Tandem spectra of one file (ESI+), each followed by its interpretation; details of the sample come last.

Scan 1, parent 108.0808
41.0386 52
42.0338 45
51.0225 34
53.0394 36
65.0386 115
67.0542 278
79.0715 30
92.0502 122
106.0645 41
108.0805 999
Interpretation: Level 3: C7H9N | [M+H]+ | 2,6-Dimethylpyridine or isomer | Cc1cccc(C)n1. (Pyridines and derivatives).
Peaks: m/z 41.0386 C3H5+ (C4H5N lost) | m/z 42.0338 C2H4N+ (C5H6 lost) | m/z 65.0386 C5H5+ (C2H5N lost) | m/z 67.0542 C5H7+ (C2H3N lost) | m/z 92.0502 C6H6N+ (CH4 lost) | m/z 108.0805 C7H10N+ (precursor)

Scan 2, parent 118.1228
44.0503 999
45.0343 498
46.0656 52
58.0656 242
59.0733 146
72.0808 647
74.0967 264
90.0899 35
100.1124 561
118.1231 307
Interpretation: N,N-Diethylethanolamine, C6H15NO, [M+H]+, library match (level 2). SMILES CCN(CC)CCO. Belongs to Organic nitrogen compounds > Organonitrogen compounds.
Peaks: m/z 44.0503 C2H6N+ (C4H10O lost) | m/z 45.0343 C2H5O+ (C4H11N lost) | m/z 46.0656 C2H8N+ (C4H8O lost) | m/z 58.0656 C3H8N+ (C3H8O lost) | m/z 72.0808 C4H10N+ (C2H6O lost) | m/z 74.0967 C4H12N+ (C2H4O lost) | m/z 100.1124 C6H14N+ (H2O lost) | m/z 118.1231 C6H16NO+ (precursor)

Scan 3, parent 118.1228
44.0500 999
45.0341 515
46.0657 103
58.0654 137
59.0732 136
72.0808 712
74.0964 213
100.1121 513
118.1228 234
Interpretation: Putatively N,N-Diethylethanolamine (C6H15NO, [M+H]+): CCN(CC)CCO. Class: Organonitrogen compounds.
Peaks: m/z 44.0500 C2H6N+ (C4H10O lost) | m/z 45.0341 C2H5O+ (C4H11N lost) | m/z 46.0657 C2H8N+ (C4H8O lost) | m/z 58.0654 C3H8N+ (C3H8O lost) | m/z 72.0808 C4H10N+ (C2H6O lost) | m/z 74.0964 C4H12N+ (C2H4O lost) | m/z 100.1121 C6H14N+ (H2O lost) | m/z 118.1228 C6H16NO+ (precursor)

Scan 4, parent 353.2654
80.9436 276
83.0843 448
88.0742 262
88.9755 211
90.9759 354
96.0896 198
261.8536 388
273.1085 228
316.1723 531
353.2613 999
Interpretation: No confident match or formula.

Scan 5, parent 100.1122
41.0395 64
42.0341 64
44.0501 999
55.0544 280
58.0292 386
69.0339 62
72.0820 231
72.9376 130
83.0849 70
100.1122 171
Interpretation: Ion C6H14N+, likely [M+H]+ of C6H13N; structure open. (p = 0.97).
Peaks: m/z 41.0395 C3H5+ (C3H9N lost) | m/z 42.0341 C2H4N+ (C4H10 lost) | m/z 44.0501 C2H6N+ (C4H8 lost) | m/z 55.0544 C4H7+ (C2H7N lost) | m/z 83.0849 C6H11+ (NH3 lost) | m/z 100.1122 C6H14N+ (precursor)
Chance of each structure for C6H13N [M+H]+: CC1CCCCN1 (13%) | Cyclohexylamine, NC1CCCCC1 (6%) | 2,5-dimethylpyrrolidine, CC1CCC(C)N1 (3%) | none of these (78%)

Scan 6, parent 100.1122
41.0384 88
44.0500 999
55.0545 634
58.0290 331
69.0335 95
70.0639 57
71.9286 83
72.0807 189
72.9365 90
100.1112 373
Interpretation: Ion C6H14N+, likely [M+H]+ of C6H13N; structure open. (p = 0.97).
Peaks: m/z 41.0384 C3H5+ (C3H9N lost) | m/z 44.0500 C2H6N+ (C4H8 lost) | m/z 55.0545 C4H7+ (C2H7N lost) | m/z 72.0807 C4H10N+ (C2H4 lost) | m/z 100.1112 C6H14N+ (precursor)
Chance of each structure for C6H13N [M+H]+: CC1CCCCN1 (13%) | Cyclohexylamine, NC1CCCCC1 (6%) | 2,5-dimethylpyrrolidine, CC1CCC(C)N1 (3%) | none of these (78%)

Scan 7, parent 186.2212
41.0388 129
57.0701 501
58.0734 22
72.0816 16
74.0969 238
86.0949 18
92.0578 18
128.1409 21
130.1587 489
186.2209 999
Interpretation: The ion is C12H28N+. Class: Organonitrogen compounds. (p = 1.00).
Peaks: m/z 41.0388 C3H5+ | m/z 57.0701 C4H9+ | m/z 74.0969 C4H12N+ | m/z 130.1587 C8H20N+ (C4H8 lost) | m/z 186.2209 C12H28N+ (precursor)

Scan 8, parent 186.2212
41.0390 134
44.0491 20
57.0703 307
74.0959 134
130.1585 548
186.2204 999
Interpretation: Neutral formula C12H27N ([M+H]+); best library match Tributylamine, SMILES CCCCN(CCCC)CCCC. Stereochemistry is not determined.
Peaks: m/z 57.0703 C4H9+ | m/z 74.0959 C4H12N+ | m/z 130.1585 C8H20N+ (C4H8 lost) | m/z 186.2204 C12H28N+ (precursor)

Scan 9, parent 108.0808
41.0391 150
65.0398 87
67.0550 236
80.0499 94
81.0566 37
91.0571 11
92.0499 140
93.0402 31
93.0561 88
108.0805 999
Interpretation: Neutral formula C7H9N ([M+H]+); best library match 2,6-Dimethylpyridine, SMILES Cc1cccc(C)n1. Compound class: Organoheterocyclic compounds > Pyridines and derivatives.
Peaks: m/z 41.0391 C3H5+ (C4H5N lost) | m/z 67.0550 C5H7+ (C2H3N lost) | m/z 80.0499 C5H6N+ (C2H4 lost) | m/z 92.0499 C6H6N+ (CH4 lost) | m/z 93.0561 C6H7N+• | m/z 108.0805 C7H10N+ (precursor)

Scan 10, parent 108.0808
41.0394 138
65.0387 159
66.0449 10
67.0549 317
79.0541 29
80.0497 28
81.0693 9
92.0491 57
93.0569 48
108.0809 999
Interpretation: Neutral formula C7H9N ([M+H]+); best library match 2,6-Dimethylpyridine, SMILES Cc1cccc(C)n1. Compound class: Organoheterocyclic compounds / Pyridines and derivatives.
Peaks: m/z 41.0394 C3H5+ (C4H5N lost) | m/z 65.0387 C5H5+ (C2H5N lost) | m/z 67.0549 C5H7+ (C2H3N lost) | m/z 79.0541 C6H7+ (CH3N lost) | m/z 80.0497 C5H6N+ (C2H4 lost) | m/z 92.0491 C6H6N+ (CH4 lost) | m/z 93.0569 C6H7N+• | m/z 108.0809 C7H10N+ (precursor)

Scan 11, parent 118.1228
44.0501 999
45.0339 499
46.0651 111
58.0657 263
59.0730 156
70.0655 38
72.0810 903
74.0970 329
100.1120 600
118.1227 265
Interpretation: [M+H]+, C6H15NO, CCN(CC)CCO, N,N-Diethylethanolamine [level 2]. Belongs to Organic nitrogen compounds / Organonitrogen compounds.
Peaks: m/z 44.0501 C2H6N+ (C4H10O lost) | m/z 45.0339 C2H5O+ (C4H11N lost) | m/z 46.0651 C2H8N+ (C4H8O lost) | m/z 58.0657 C3H8N+ (C3H8O lost) | m/z 70.0655 C4H8N+ (C2H8O lost) | m/z 72.0810 C4H10N+ (C2H6O lost) | m/z 74.0970 C4H12N+ (C2H4O lost) | m/z 100.1120 C6H14N+ (H2O lost) | m/z 118.1227 C6H16NO+ (precursor)

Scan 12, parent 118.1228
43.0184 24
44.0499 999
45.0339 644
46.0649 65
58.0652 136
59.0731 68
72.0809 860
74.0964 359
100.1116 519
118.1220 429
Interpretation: C6H15NO, seen as [M+H]+. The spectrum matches N,N-Diethylethanolamine, CCN(CC)CCO (MSI level 2). Belongs to Organic nitrogen compounds > Organonitrogen compounds.
Peaks: m/z 44.0499 C2H6N+ (C4H10O lost) | m/z 45.0339 C2H5O+ (C4H11N lost) | m/z 46.0649 C2H8N+ (C4H8O lost) | m/z 58.0652 C3H8N+ (C3H8O lost) | m/z 72.0809 C4H10N+ (C2H6O lost) | m/z 74.0964 C4H12N+ (C2H4O lost) | m/z 100.1116 C6H14N+ (H2O lost) | m/z 118.1220 C6H16NO+ (precursor)

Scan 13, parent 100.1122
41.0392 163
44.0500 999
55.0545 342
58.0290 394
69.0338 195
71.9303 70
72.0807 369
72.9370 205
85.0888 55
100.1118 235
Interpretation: Ion C6H14N+, likely [M+H]+ of C6H13N; structure open. (p = 0.97).
Peaks: m/z 41.0392 C3H5+ (C3H9N lost) | m/z 44.0500 C2H6N+ (C4H8 lost) | m/z 55.0545 C4H7+ (C2H7N lost) | m/z 72.0807 C4H10N+ (C2H4 lost) | m/z 100.1118 C6H14N+ (precursor)
Chance of each structure for C6H13N [M+H]+: CC1CCCCN1 (13%) | Cyclohexylamine, NC1CCCCC1 (6%) | 2,5-dimethylpyrrolidine, CC1CCC(C)N1 (3%) | none of these (78%)

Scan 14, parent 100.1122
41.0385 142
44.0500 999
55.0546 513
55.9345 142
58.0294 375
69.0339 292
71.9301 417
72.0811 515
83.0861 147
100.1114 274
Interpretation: Ion C6H14N+, likely [M+H]+ of C6H13N; structure open. (p = 0.97).
Peaks: m/z 41.0385 C3H5+ (C3H9N lost) | m/z 44.0500 C2H6N+ (C4H8 lost) | m/z 55.0546 C4H7+ (C2H7N lost) | m/z 72.0811 C4H10N+ (C2H4 lost) | m/z 83.0861 C6H11+ (NH3 lost) | m/z 100.1114 C6H14N+ (precursor)
Chance of each structure for C6H13N [M+H]+: CC1CCCCN1 (13%) | Cyclohexylamine, NC1CCCCC1 (6%) | 2,5-dimethylpyrrolidine, CC1CCC(C)N1 (3%) | none of these (78%)

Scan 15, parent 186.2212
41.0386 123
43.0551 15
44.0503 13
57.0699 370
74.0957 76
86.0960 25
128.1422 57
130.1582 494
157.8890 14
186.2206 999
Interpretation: C12H27N, seen as [M+H]+. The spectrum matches Tributylamine, CCCCN(CCCC)CCCC (MSI level 2).
Peaks: m/z 57.0699 C4H9+ | m/z 74.0957 C4H12N+ | m/z 86.0960 C5H12N+ | m/z 128.1422 C8H18N+ (C4H10 lost) | m/z 130.1582 C8H20N+ (C4H8 lost) | m/z 186.2206 C12H28N+ (precursor)

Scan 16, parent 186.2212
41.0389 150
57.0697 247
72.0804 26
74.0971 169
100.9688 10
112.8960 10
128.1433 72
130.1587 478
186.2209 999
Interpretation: The ion is C12H28N+. Class: Organonitrogen compounds. (p = 1.00).
Peaks: m/z 41.0389 C3H5+ | m/z 57.0697 C4H9+ | m/z 72.0804 C4H10N+ | m/z 74.0971 C4H12N+ | m/z 128.1433 C8H18N+ (C4H10 lost) | m/z 130.1587 C8H20N+ (C4H8 lost) | m/z 186.2209 C12H28N+ (precursor)

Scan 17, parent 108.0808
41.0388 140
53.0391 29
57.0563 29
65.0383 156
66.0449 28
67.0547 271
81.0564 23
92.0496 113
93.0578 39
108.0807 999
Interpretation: Putatively 2,6-Dimethylpyridine (C7H9N, [M+H]+): Cc1cccc(C)n1. Compound class: Organoheterocyclic compounds > Pyridines and derivatives.
Peaks: m/z 41.0388 C3H5+ (C4H5N lost) | m/z 65.0383 C5H5+ (C2H5N lost) | m/z 67.0547 C5H7+ (C2H3N lost) | m/z 92.0496 C6H6N+ (CH4 lost) | m/z 93.0578 C6H7N+• | m/z 108.0807 C7H10N+ (precursor)

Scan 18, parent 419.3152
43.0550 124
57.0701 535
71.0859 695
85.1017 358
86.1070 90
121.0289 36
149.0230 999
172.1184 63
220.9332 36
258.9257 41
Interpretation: C26H42O4, seen as [M+H]+. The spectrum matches Bis(3,5,5-trimethylhexyl) phthalate, c1cccc(C(=O)OCCC(C)CC(C)(C)C)c1C(=O)OCCC(C)CC(C)(C)C (MSI level 2). The spectrum does not separate it from Diisononyl phthalate (CC(C)CCCCCCOC(=O)c1ccccc1C(=O)OCCCCCCC(C)C).
Peaks: m/z 43.0550 C3H7+ | m/z 57.0701 C4H9+ | m/z 71.0859 C5H11+ | m/z 85.1017 C6H13+ | m/z 149.0230 C8H5O3+

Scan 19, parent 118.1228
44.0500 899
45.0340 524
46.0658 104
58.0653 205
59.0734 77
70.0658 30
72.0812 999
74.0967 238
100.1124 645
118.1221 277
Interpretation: Level 2: N,N-Diethylethanolamine | C6H15NO | [M+H]+ | CCN(CC)CCO. Belongs to Organic nitrogen compounds / Organonitrogen compounds.
Peaks: m/z 44.0500 C2H6N+ (C4H10O lost) | m/z 45.0340 C2H5O+ (C4H11N lost) | m/z 46.0658 C2H8N+ (C4H8O lost) | m/z 58.0653 C3H8N+ (C3H8O lost) | m/z 70.0658 C4H8N+ (C2H8O lost) | m/z 72.0812 C4H10N+ (C2H6O lost) | m/z 74.0967 C4H12N+ (C2H4O lost) | m/z 100.1124 C6H14N+ (H2O lost) | m/z 118.1221 C6H16NO+ (precursor)

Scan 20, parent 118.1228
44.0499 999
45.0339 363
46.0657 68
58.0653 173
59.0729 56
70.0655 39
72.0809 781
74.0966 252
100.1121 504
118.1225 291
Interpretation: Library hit: N,N-Diethylethanolamine; C6H15NO; [M+H]+; N(CC)(CC)CCO. Isomers are not excluded. Class: Organic nitrogen compounds / Organonitrogen compounds.
Peaks: m/z 44.0499 C2H6N+ (C4H10O lost) | m/z 45.0339 C2H5O+ (C4H11N lost) | m/z 46.0657 C2H8N+ (C4H8O lost) | m/z 58.0653 C3H8N+ (C3H8O lost) | m/z 70.0655 C4H8N+ (C2H8O lost) | m/z 72.0809 C4H10N+ (C2H6O lost) | m/z 74.0966 C4H12N+ (C2H4O lost) | m/z 100.1121 C6H14N+ (H2O lost) | m/z 118.1225 C6H16NO+ (precursor)

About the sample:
Sample origin: Homo sapiens
Mass spectrometer: 6545 Q-TOF LC/MS
Title: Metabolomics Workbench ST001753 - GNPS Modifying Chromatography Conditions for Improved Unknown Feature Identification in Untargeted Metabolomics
